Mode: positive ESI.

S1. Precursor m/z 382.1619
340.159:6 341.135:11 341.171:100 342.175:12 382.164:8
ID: Unknown. Retention 6.0 min.

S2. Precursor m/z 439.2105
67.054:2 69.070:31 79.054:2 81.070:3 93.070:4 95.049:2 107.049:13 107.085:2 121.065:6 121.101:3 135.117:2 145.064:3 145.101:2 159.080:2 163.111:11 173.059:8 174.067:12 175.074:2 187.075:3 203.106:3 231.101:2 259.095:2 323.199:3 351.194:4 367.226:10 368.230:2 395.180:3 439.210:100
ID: C26H31O6+; most likely C26H30O6 as [M+H]+. No structure assigned. Retention 6.0 min.
Ranked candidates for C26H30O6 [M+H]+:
  0.10 CCC(C)C=CC=CC=CC(=O)C=C(O)C1=C2CC3=C(COC(C)C3)C(=O)C2(C)OC1=O (in silico)
  0.90 something else
Assigned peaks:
  67.054: C5H7+
  69.070: C5H9+
  79.054: C6H7+
  81.070: C6H9+
  93.070: C7H9+
  95.049: C6H7O+
  107.049: C7H7O+
  107.085: C8H11+
  121.065: C8H9O+
  121.101: C9H13+
  135.117: C10H15+
  145.064: C10H9O+
  145.101: C11H13+
  159.080: C11H11O+
  163.111: C11H15O+
  173.059: C11H9O2+
  174.067: C11H10O2+•
  175.074: C11H11O2+
  187.075: C12H11O2+
  203.106: C13H15O2+
  231.101: C14H15O3+
  259.095: C15H15O4+
  323.199: C22H27O2+
  351.194: C23H27O3+
  367.226: C24H31O3+
  439.210: precursor

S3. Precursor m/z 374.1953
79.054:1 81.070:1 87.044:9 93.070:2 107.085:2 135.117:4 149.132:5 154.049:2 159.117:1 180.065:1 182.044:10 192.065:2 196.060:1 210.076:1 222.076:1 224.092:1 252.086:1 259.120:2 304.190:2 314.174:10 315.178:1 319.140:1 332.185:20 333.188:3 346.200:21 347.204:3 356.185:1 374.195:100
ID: C21H28NO5+; most likely C21H27NO5 as [M+H]+. No structure assigned. Retention 6.1 min.
Ranked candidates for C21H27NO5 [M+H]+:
  0.13 CC(=O)OCCNc1cc(C2C(C)C=CC3CCCCC32)oc(=O)c1C=O (in silico)
  0.87 something else
Assigned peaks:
  79.054: C6H7+
  81.070: C6H9+
  87.044: C4H7O2+
  93.070: C7H9+
  107.085: C8H11+
  135.117: C10H15+
  149.132: C11H17+
  154.049: C7H8NO3+
  180.065: C9H10NO3+
  182.044: C8H8NO4+
  192.065: C10H10NO3+
  196.060: C9H10NO4+
  210.076: C10H12NO4+
  222.076: C11H12NO4+
  252.086: C12H14NO5+
  304.190: C18H26NO3+
  314.174: C19H24NO3+
  332.185: C19H26NO4+
  346.200: C20H28NO4+
  356.185: C21H26NO4+
  374.195: precursor

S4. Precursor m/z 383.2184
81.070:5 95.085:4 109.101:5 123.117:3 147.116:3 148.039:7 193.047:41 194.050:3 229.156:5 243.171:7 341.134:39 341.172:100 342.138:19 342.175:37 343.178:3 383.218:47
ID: C22H32NaO4+; most likely C22H32O4 as [M+Na]+. No structure assigned. Retention 6.1 min.
Assigned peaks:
  81.070: C6H9+
  109.101: C8H13+
  193.047: C8H10NaO4+
  229.156: C14H22NaO+
  243.171: C15H24NaO+
  341.172: C19H26NaO4+
  383.218: precursor

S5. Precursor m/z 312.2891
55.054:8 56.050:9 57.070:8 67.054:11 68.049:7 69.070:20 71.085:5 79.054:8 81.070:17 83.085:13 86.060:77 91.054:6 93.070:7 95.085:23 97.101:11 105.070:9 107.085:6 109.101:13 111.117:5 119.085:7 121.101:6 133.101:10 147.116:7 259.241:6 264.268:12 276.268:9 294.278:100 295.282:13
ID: The ion is C19H38NO2+. Retention 6.1 min.
Assigned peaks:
  55.054: C4H7+
  56.050: C3H6N+
  57.070: C4H9+
  67.054: C5H7+
  68.049: C4H6N+
  69.070: C5H9+
  71.085: C5H11+
  79.054: C6H7+
  81.070: C6H9+
  83.085: C6H11+
  86.060: C4H8NO+
  91.054: C7H7+
  93.070: C7H9+
  95.085: C7H11+
  97.101: C7H13+
  105.070: C8H9+
  107.085: C8H11+
  109.101: C8H13+
  111.117: C8H15+
  119.085: C9H11+
  121.101: C9H13+
  147.116: C11H15+
  259.241: C19H31+
  264.268: C18H34N+
  276.268: C19H34N+
  294.278: C19H36NO+

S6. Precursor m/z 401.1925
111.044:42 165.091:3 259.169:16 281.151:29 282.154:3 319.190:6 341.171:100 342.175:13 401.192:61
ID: C21H30NaO6+; most likely C21H30O6 as [M+Na]+. No structure assigned. Retention 6.1 min.
Assigned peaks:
  111.044: C6H7O2+
  259.169: C17H23O2+
  281.151: C17H22NaO2+
  319.190: C19H27O4+
  341.171: C19H26NaO4+
  401.192: precursor

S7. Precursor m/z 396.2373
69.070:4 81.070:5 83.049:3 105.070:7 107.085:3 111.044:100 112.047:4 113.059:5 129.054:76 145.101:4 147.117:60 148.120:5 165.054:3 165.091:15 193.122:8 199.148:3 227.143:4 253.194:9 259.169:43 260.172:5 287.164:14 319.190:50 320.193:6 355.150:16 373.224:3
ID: C21H34NO6+; most likely C21H30O6 as [M+NH4]+. No structure assigned. Retention 6.1 min.
Assigned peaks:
  81.070: C6H9+
  105.070: C8H9+
  111.044: C6H7O2+
  113.059: C6H9O2+
  129.054: C6H9O3+
  145.101: C11H13+
  147.117: C11H15+
  165.091: C10H13O2+
  193.122: C12H17O2+
  253.194: C19H25+
  259.169: C17H23O2+
  287.164: C18H23O3+
  319.190: C19H27O4+

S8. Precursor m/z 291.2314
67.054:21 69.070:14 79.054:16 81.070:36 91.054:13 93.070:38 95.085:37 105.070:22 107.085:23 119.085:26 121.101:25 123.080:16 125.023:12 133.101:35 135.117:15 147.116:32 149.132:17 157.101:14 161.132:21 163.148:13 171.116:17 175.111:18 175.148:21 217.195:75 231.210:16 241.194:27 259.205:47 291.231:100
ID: The ion is C19H31O2+. Retention 6.1 min.
Assigned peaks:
  67.054: C5H7+
  69.070: C5H9+
  79.054: C6H7+
  81.070: C6H9+
  91.054: C7H7+
  93.070: C7H9+
  95.085: C7H11+
  105.070: C8H9+
  107.085: C8H11+
  119.085: C9H11+
  121.101: C9H13+
  123.080: C8H11O+
  135.117: C10H15+
  147.116: C11H15+
  149.132: C11H17+
  157.101: C12H13+
  161.132: C12H17+
  163.148: C12H19+
  175.111: C12H15O+
  175.148: C13H19+
  217.195: C16H25+
  231.210: C17H27+
  241.194: C18H25+
  259.205: C18H27O+
  291.231: precursor

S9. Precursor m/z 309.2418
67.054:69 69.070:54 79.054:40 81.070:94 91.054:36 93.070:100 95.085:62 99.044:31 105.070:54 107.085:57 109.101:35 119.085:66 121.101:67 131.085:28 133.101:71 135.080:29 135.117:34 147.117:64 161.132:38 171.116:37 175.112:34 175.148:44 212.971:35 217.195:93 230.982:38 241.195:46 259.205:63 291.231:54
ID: The ion is C19H33O3+. Retention 6.1 min.
Assigned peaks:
  67.054: C5H7+
  69.070: C5H9+
  79.054: C6H7+
  81.070: C6H9+
  91.054: C7H7+
  93.070: C7H9+
  95.085: C7H11+
  99.044: C5H7O2+
  105.070: C8H9+
  107.085: C8H11+
  109.101: C8H13+
  119.085: C9H11+
  121.101: C9H13+
  131.085: C10H11+
  135.080: C9H11O+
  135.117: C10H15+
  147.117: C11H15+
  161.132: C12H17+
  175.148: C13H19+
  217.195: C16H25+
  241.195: C18H25+
  259.205: C18H27O+
  291.231: C19H31O2+

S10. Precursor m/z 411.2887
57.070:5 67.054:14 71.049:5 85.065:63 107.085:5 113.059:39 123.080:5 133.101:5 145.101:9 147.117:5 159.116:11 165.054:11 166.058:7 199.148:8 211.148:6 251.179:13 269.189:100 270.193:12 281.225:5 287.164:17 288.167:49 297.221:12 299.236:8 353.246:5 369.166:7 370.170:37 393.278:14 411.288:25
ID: The ion is C27H39O3+. Retention 6.1 min.
Assigned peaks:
  57.070: C4H9+
  67.054: C5H7+
  71.049: C4H7O+
  85.065: C5H9O+
  107.085: C8H11+
  113.059: C6H9O2+
  123.080: C8H11O+
  145.101: C11H13+
  147.117: C11H15+
  159.116: C12H15+
  165.054: C9H9O3+
  199.148: C15H19+
  211.148: C16H19+
  251.179: C19H23+
  269.189: C19H25O+
  281.225: C21H29+
  287.164: C18H23O3+
  297.221: C21H29O+
  299.236: C21H31O+
  353.246: C24H33O2+
  393.278: C27H37O2+
  411.288: precursor

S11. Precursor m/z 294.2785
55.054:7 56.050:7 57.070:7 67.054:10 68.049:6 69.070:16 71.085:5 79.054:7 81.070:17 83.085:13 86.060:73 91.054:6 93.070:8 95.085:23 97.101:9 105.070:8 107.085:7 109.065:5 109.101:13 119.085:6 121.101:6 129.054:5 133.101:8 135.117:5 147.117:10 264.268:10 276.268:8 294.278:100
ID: The ion is C19H36NO+. Retention 6.1 min.
Assigned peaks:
  55.054: C4H7+
  56.050: C3H6N+
  57.070: C4H9+
  67.054: C5H7+
  68.049: C4H6N+
  69.070: C5H9+
  71.085: C5H11+
  79.054: C6H7+
  81.070: C6H9+
  83.085: C6H11+
  86.060: C4H8NO+
  91.054: C7H7+
  93.070: C7H9+
  95.085: C7H11+
  97.101: C7H13+
  105.070: C8H9+
  107.085: C8H11+
  109.065: C7H9O+
  109.101: C8H13+
  119.085: C9H11+
  121.101: C9H13+
  135.117: C10H15+
  147.117: C11H15+
  264.268: C18H34N+
  276.268: C19H34N+
  294.278: precursor

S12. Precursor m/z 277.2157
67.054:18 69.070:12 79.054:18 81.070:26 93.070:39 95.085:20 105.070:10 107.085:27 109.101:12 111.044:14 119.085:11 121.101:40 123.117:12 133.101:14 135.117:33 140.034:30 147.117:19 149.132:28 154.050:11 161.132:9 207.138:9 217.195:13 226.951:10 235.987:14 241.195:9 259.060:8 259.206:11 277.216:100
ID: The ion is C18H29O2+. Likely class: Fatty Acyls. Retention 6.1 min.
Assigned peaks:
  67.054: C5H7+
  69.070: C5H9+
  79.054: C6H7+
  81.070: C6H9+
  93.070: C7H9+
  95.085: C7H11+
  105.070: C8H9+
  107.085: C8H11+
  109.101: C8H13+
  111.044: C6H7O2+
  119.085: C9H11+
  121.101: C9H13+
  123.117: C9H15+
  135.117: C10H15+
  147.117: C11H15+
  149.132: C11H17+
  161.132: C12H17+
  207.138: C13H19O2+
  217.195: C16H25+
  241.195: C18H25+
  259.206: C18H27O+
  277.216: precursor

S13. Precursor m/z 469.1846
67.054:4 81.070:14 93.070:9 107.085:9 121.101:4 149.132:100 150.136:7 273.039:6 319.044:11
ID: Precursor ion composition C26H29O8+; no structure assigned. Retention 6.1 min.
Assigned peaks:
  81.070: C6H9+
  93.070: C7H9+
  107.085: C8H11+
  121.101: C9H13+
  149.132: C11H17+
  273.039: C14H9O6+
  319.044: C15H11O8+

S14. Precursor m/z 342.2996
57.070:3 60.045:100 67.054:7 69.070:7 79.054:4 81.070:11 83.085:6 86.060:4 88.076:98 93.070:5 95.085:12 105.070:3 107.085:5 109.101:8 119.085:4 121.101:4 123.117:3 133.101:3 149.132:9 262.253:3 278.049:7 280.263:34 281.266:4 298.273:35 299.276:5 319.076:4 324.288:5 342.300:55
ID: Best ion formula, uncertain: C20H40NO3+. Retention 6.1 min.
Assigned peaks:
  60.045: C2H6NO+
  67.054: C5H7+
  69.070: C5H9+
  81.070: C6H9+
  83.085: C6H11+
  86.060: C4H8NO+
  88.076: C4H10NO+
  93.070: C7H9+
  95.085: C7H11+
  107.085: C8H11+
  109.101: C8H13+
  121.101: C9H13+
  149.132: C11H17+
  280.263: C18H34NO+
  298.273: C18H36NO2+
  324.288: C20H38NO2+
  342.300: precursor

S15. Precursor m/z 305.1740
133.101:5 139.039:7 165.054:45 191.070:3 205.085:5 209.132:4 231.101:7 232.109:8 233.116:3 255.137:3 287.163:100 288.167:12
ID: C18H25O4+; most likely C18H24O4 as [M+H]+. No structure assigned. Retention 6.2 min.
Ranked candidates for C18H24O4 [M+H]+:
  0.06 solanapyrone E, COc1cc(C2C(C)C=CC3CCCCC32)oc(=O)c1CO
  0.06 prosolanapyrone II, CC=CC=CCCCCC=Cc1cc(OC)c(CO)c(=O)o1
  0.88 something else
Assigned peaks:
  139.039: C7H7O3+
  165.054: C9H9O3+
  205.085: C12H13O3+
  231.101: C14H15O3+
  287.163: C18H23O3+

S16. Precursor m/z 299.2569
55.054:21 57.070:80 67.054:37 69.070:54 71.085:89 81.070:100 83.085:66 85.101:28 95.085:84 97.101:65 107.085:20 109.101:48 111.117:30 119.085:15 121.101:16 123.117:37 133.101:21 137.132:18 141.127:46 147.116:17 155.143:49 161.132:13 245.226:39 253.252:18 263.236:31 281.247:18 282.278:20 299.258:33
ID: C18H35O3+; most likely C18H34O3 as [M+H]+. No structure assigned. Likely class: Fatty Acyls. Retention 6.2 min.
Ranked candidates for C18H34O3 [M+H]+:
  0.46 9-Oxooctadecanoic acid, CCCCCCCCCC(=O)CCCCCCCC(=O)O
  0.05 10-Oxooctadecanoic acid, CCCCCCCCC(=O)CCCCCCCCC(=O)O
  0.04 FA 18:1+1O, CCCCCCCCC1OC1CCCCCCCC(=O)O
  0.45 something else
Assigned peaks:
  55.054: C4H7+
  57.070: C4H9+
  67.054: C5H7+
  69.070: C5H9+
  71.085: C5H11+
  81.070: C6H9+
  83.085: C6H11+
  85.101: C6H13+
  95.085: C7H11+
  97.101: C7H13+
  107.085: C8H11+
  109.101: C8H13+
  111.117: C8H15+
  119.085: C9H11+
  121.101: C9H13+
  123.117: C9H15+
  137.132: C10H17+
  141.127: C9H17O+
  147.116: C11H15+
  155.143: C10H19O+
  161.132: C12H17+
  245.226: C18H29+
  253.252: C17H33O+
  263.236: C18H31O+
  281.247: C18H33O2+
  299.258: precursor

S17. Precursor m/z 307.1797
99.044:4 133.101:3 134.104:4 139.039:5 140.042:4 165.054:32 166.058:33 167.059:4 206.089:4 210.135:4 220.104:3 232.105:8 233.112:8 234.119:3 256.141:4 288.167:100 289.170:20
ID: Unknown. Retention 6.2 min.

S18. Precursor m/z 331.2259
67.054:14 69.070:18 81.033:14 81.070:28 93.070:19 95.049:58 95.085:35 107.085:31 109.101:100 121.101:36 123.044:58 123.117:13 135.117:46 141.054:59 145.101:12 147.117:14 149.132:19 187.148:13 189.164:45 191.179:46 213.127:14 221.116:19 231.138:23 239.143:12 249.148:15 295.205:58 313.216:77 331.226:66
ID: The ion is C21H31O3+. Retention 6.2 min.
Assigned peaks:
  67.054: C5H7+
  69.070: C5H9+
  81.033: C5H5O+
  81.070: C6H9+
  93.070: C7H9+
  95.049: C6H7O+
  95.085: C7H11+
  107.085: C8H11+
  109.101: C8H13+
  121.101: C9H13+
  123.044: C7H7O2+
  123.117: C9H15+
  135.117: C10H15+
  141.054: C7H9O3+
  145.101: C11H13+
  147.117: C11H15+
  149.132: C11H17+
  187.148: C14H19+
  189.164: C14H21+
  191.179: C14H23+
  213.127: C15H17O+
  221.116: C13H17O3+
  231.138: C15H19O2+
  249.148: C15H21O3+
  295.205: C21H27O+
  313.216: C21H29O2+
  331.226: precursor

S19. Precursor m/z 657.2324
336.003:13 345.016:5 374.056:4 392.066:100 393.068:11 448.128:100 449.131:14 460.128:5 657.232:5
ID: Unknown. Retention 6.2 min.

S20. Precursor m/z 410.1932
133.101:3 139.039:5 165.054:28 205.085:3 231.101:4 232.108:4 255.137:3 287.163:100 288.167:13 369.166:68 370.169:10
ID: Unknown. Retention 6.2 min.

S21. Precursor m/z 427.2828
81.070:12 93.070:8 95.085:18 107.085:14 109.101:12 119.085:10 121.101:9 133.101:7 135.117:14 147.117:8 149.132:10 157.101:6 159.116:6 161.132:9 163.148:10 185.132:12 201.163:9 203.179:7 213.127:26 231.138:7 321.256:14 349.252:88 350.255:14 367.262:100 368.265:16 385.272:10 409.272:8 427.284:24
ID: Level 3: related to the [M+H]+ ion of 1-Naphthalenepentanoic acid, decahydro-5-(methoxycarbonyl)-beta,5,8a-trimethyl-2-methylene-, C=C1CCC2C(C)(C(=O)OC)CCCC2(C)C1CCC(C)CC(=O)O, with +C6H4 (+76.0313 Da). So [M+H]+ of C27H38O4. The scaffold is a hypothesis. Retention 6.2 min.
Assigned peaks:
  81.070: C6H9+
  93.070: C7H9+
  95.085: C7H11+
  107.085: C8H11+
  109.101: C8H13+
  119.085: C9H11+
  121.101: C9H13+
  135.117: C10H15+
  147.117: C11H15+
  149.132: C11H17+
  157.101: C12H13+
  159.116: C12H15+
  161.132: C12H17+
  163.148: C12H19+
  185.132: C14H17+
  321.256: C24H33+
  349.252: C25H33O+
  367.262: C25H35O2+
  409.272: C27H37O3+
  427.284: precursor

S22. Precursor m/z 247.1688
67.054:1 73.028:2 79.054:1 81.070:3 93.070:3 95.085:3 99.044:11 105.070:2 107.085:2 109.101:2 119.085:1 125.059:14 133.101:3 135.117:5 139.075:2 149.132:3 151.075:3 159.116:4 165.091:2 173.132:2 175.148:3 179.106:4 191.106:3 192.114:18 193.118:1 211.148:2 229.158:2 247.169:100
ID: The ion is C16H23O2+. Retention 6.3 min.
Assigned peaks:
  67.054: C5H7+
  73.028: C3H5O2+
  79.054: C6H7+
  81.070: C6H9+
  93.070: C7H9+
  95.085: C7H11+
  99.044: C5H7O2+
  105.070: C8H9+
  107.085: C8H11+
  109.101: C8H13+
  119.085: C9H11+
  125.059: C7H9O2+
  135.117: C10H15+
  139.075: C8H11O2+
  149.132: C11H17+
  151.075: C9H11O2+
  159.116: C12H15+
  165.091: C10H13O2+
  173.132: C13H17+
  175.148: C13H19+
  179.106: C11H15O2+
  191.106: C12H15O2+
  192.114: C12H16O2+•
  211.148: C16H19+
  229.158: C16H21O+
  247.169: precursor

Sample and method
Source: Alternaria
Mass spectrometer: Q Exactive
Preparation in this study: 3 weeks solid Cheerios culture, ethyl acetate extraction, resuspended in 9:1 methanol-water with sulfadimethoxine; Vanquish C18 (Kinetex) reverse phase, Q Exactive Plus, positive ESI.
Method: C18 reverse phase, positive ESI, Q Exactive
Time: 3 weeks
Extract: ethyl acetate
Material: fungal culture extract
Title: Chemical and Genetic Fungal Diversity
Keywords: LCMS, ALTERNARIA
